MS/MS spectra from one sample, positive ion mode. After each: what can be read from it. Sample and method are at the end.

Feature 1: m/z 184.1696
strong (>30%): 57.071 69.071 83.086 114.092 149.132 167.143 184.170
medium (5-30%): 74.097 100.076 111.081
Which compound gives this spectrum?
Ion formula C11H22NO+; adduct and structure open. (p = 0.99). RT 634 s.
Structure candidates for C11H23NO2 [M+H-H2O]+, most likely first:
3-hydroxyundecanamide, CCCCCCCCC(O)CC(N)=O, p=0.23
other, p=0.77
Annotated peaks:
57.071 C4H9+ (C7H13NO lost)
69.071 C5H9+ (C6H13NO lost)
74.097 C4H12N+ (C7H10O lost)
83.086 C6H11+ (C5H11NO lost)
100.076 C5H10NO+ (C6H12 lost)
111.081 C7H11O+ (C4H11N lost)
114.092 C6H12NO+ (C5H10 lost)
149.132 C11H17+ (H2O + NH3 lost)
167.143 C11H19O+ (NH3 lost)
184.170 C11H22NO+ precursor

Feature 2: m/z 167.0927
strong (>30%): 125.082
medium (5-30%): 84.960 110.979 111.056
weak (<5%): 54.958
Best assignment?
Likely formula C7H10N4O ([M+H]+, ion C7H11N4O+). (p = 0.92). RT 680 s.
Structure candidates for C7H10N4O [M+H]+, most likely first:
CC(=O)Nc1nnc(C)c(C)n1 (in silico), p=0.07
CC(=O)Nc1ncc(C)c(N)n1 (in silico), p=0.06
other, p=0.87
Annotated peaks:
111.056 C5H7N2O+ (C2H4N2 lost)
125.082 C5H9N4+ (C2H2O lost)

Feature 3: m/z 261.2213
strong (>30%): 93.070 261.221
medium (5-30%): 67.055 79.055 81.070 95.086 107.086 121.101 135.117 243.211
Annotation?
Ion formula C18H29O+; adduct and structure open. (p = 1.00). RT 640 s.
Annotated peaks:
67.055 C5H7+ (C13H22O lost)
79.055 C6H7+ (C12H22O lost)
81.070 C6H9+ (C12H20O lost)
93.070 C7H9+ (C11H20O lost)
95.086 C7H11+ (C11H18O lost)
107.086 C8H11+ (C10H18O lost)
121.101 C9H13+ (C9H16O lost)
135.117 C10H15+ (C8H14O lost)
243.211 C18H27+ (H2O lost)
261.221 C18H29O+ precursor

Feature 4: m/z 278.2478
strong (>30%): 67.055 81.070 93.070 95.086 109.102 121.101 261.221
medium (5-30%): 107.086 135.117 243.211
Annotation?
Ion formula C18H32NO+; adduct and structure open. Likely class: Fatty Acyls. (p = 0.98). RT 643 s.
Annotated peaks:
67.055 C5H7+
81.070 C6H9+ (C12H23NO lost)
93.070 C7H9+ (C11H23NO lost)
95.086 C7H11+ (C11H21NO lost)
107.086 C8H11+ (C10H21NO lost)
109.102 C8H13+ (C10H19NO lost)
121.101 C9H13+ (C9H19NO lost)
135.117 C10H15+ (C8H17NO lost)
243.211 C18H27+ (H2O + NH3 lost)
261.221 C18H29O+ (NH3 lost)

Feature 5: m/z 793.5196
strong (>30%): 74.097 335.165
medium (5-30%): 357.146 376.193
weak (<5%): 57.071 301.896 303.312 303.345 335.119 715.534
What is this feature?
Unassigned. RT 678 s.

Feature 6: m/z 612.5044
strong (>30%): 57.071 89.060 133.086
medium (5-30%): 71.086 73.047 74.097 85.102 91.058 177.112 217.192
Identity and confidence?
Ion formula C32H70NO9+; adduct and structure open. (p = 0.99). RT 680 s.
Annotated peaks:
57.071 C4H9+
71.086 C5H11+
85.102 C6H13+

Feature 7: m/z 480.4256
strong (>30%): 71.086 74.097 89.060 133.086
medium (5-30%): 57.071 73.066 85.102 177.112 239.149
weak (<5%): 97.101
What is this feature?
Ion formula C26H58NO6+; adduct and structure open. (p = 0.98). RT 682 s.
Annotated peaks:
57.071 C4H9+
71.086 C5H11+
73.066 C4H9O+
85.102 C6H13+
97.101 C7H13+
239.149 C10H23O6+

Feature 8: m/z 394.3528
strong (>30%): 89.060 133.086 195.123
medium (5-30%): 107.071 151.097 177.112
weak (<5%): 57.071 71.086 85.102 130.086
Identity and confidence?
Likely formula C21H44O5 ([M+NH4]+, ion C21H48NO5+). (p = 0.98). RT 639 s.
Structure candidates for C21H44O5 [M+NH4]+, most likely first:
2-[2-[2-(2-tridecoxyethoxy)ethoxy]ethoxy]ethanol, CCCCCCCCCCCCCOCCOCCOCCOCCO, p=0.13
2-[2-[2-(2-tridecan-7-yloxyethoxy)ethoxy]ethoxy]ethanol, CCCCCCC(CCCCCC)OCCOCCOCCOCCO, p=0.06
CCCCCCCCCCCC(C)OCCOCCOCCOCCO (in silico), p=0.04
other, p=0.77
Annotated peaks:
107.071 C4H11O3+
151.097 C6H15O4+
195.123 C8H19O5+ (C13H29N lost)

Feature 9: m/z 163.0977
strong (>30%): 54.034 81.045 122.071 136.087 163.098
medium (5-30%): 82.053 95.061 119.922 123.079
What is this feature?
Ion formula C8H11N4+; adduct and structure open. (p = 1.00). RT 675 s.
Annotated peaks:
54.034 C3H4N+ (C5H7N3 lost)
81.045 C4H5N2+ (C4H6N2 lost)
95.061 C5H7N2+ (C3H4N2 lost)
122.071 C6H8N3+ (C2H3N lost)
136.087 C7H10N3+ (HCN lost)
163.098 C8H11N4+ precursor

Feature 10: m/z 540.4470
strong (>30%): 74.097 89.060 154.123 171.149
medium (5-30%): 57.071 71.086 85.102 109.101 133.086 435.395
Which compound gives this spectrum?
Ion formula C28H62NO8+; adduct and structure open. Likely class: Organooxygen compounds. (p = 0.93). RT 656 s.
Annotated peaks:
57.071 C4H9+
71.086 C5H11+
85.102 C6H13+
109.101 C8H13+
154.123 C9H16NO+

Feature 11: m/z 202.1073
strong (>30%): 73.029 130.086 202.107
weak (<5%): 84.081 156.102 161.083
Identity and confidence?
Ion formula C9H16NO4+; adduct and structure open. Likely class: Carboxylic acids and derivatives. (p = 0.99). RT 692 s.
Annotated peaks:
73.029 C3H5O2+ (C6H11NO2 lost)
130.086 C6H12NO2+ (C3H4O2 lost)
202.107 C9H16NO4+ precursor

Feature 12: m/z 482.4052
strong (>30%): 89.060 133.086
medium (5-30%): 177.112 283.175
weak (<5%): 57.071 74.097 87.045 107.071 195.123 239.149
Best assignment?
Likely formula C25H52O7 ([M+NH4]+, ion C25H56NO7+). Likely class: Organooxygen compounds. (p = 0.93). RT 637 s.
Structure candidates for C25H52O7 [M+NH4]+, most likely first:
CCCCCCCCCCCCCOCCOCCOCCOCCOCCOCCO, p=0.21
CCCCCCCCCCCC(C)OCCOCCOCCOCCOCCOCCO (in silico), p=0.12
CC(C)CCCCCCCCCCOCCOCCOCCOCCOCCOCCO, p=0.03
other, p=0.64
Annotated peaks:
283.175 C12H27O7+ (C13H29N lost)

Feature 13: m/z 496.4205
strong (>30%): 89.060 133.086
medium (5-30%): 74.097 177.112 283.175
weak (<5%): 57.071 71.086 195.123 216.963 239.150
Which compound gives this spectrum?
Likely formula C26H54O7 ([M+NH4]+, ion C26H58NO7+). (p = 0.91). RT 652 s.
Structure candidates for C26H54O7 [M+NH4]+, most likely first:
3,6,9,12,15,18-Hexaoxadotriacontan-1-ol, CCCCCCCCCCCCCCOCCOCCOCCOCCOCCOCCO, p=0.30
CCCCCCCCCCCCC(C)OCCOCCOCCOCCOCCOCCO (in silico), p=0.07
other, p=0.63
Annotated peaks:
283.175 C12H27O7+

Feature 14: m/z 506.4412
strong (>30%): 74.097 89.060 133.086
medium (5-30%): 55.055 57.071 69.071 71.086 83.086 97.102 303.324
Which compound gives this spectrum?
Ion formula C28H60NO6+; adduct and structure open. (p = 1.00). RT 685 s.
Annotated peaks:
55.055 C4H7+
57.071 C4H9+
69.071 C5H9+
71.086 C5H11+
83.086 C6H11+
97.102 C7H13+

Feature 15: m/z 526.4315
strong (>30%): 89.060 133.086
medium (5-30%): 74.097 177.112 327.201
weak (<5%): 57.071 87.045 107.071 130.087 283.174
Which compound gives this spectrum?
Ion formula C27H60NO8+; adduct and structure open. Likely class: Organooxygen compounds. (p = 0.99). RT 636 s.
Annotated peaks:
327.201 C14H31O8+ (C13H29N lost)

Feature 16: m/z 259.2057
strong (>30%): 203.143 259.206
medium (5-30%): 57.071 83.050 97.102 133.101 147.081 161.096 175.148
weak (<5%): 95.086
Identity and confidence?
Ion formula C18H27O+; adduct and structure open. (p = 0.99). RT 635 s.
Annotated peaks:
57.071 C4H9+
83.050 C5H7O+ (C13H20 lost)
95.086 C7H11+ (C11H16O lost)
97.102 C7H13+ (C11H14O lost)
133.101 C10H13+ (C8H14O lost)
147.081 C10H11O+ (C8H16 lost)
161.096 C11H13O+ (C7H14 lost)
175.148 C13H19+ (C5H8O lost)
203.143 C14H19O+ (C4H8 lost)
259.206 C18H27O+ precursor

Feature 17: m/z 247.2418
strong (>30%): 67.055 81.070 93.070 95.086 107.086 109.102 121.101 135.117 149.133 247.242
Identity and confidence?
Ion formula C18H31+; adduct and structure open. (p = 1.00). RT 652 s.
Annotated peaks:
67.055 C5H7+ (C13H24 lost)
81.070 C6H9+ (C12H22 lost)
93.070 C7H9+ (C11H22 lost)
95.086 C7H11+ (C11H20 lost)
107.086 C8H11+ (C10H20 lost)
109.102 C8H13+ (C10H18 lost)
121.101 C9H13+ (C9H18 lost)
135.117 C10H15+ (C8H16 lost)
149.133 C11H17+ (C7H14 lost)
247.242 C18H31+ precursor

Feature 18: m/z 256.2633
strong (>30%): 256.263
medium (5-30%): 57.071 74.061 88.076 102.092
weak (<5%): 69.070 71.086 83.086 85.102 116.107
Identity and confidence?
Putatively Palmitamide (C16H33NO, [M+H]+): CCCCCCCCCCCCCCCC(N)=O Lipid shorthand: FA 16:0 amide. Branching and double-bond position are not determined by this spectrum. RT 645 s.
Annotated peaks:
57.071 C4H9+ (C12H25NO lost)
69.070 C5H9+ (C11H25NO lost)
71.086 C5H11+ (C11H23NO lost)
74.061 C3H8NO+ (C13H26 lost)
83.086 C6H11+ (C10H23NO lost)
85.102 C6H13+ (C10H21NO lost)
88.076 C4H10NO+ (C12H24 lost)
102.092 C5H12NO+ (C11H22 lost)
116.107 C6H14NO+ (C10H20 lost)
256.263 C16H34NO+ precursor

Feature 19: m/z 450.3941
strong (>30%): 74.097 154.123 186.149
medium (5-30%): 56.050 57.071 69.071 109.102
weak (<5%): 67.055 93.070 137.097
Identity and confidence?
Ion formula C28H52NO3+; adduct and structure open. (p = 0.93). RT 693 s.
Annotated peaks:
56.050 C3H6N+
57.071 C4H9+
67.055 C5H7+
69.071 C5H9+
74.097 C4H12N+
93.070 C7H9+
109.102 C8H13+
137.097 C9H13O+
154.123 C9H16NO+
186.149 C10H20NO2+

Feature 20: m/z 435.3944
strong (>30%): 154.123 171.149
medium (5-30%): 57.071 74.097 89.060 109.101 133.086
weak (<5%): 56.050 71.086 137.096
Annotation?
Ion formula C27H51N2O2+; adduct and structure open. (p = 1.00). RT 658 s.
Annotated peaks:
56.050 C3H6N+
57.071 C4H9+
74.097 C4H12N+
109.101 C8H13+
137.096 C9H13O+
154.123 C9H16NO+
171.149 C9H19N2O+

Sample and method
Source given for the study: environmental samples
Mass spectrometer: Q Exactive HF
Preparation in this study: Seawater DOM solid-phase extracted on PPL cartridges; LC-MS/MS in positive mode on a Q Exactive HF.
Sample metadata: extract: PPL solid-phase extraction; setting: incubation experiment E3; method: LC-MS/MS positive mode, Q Exactive HF; material: seawater dissolved organic matter
Data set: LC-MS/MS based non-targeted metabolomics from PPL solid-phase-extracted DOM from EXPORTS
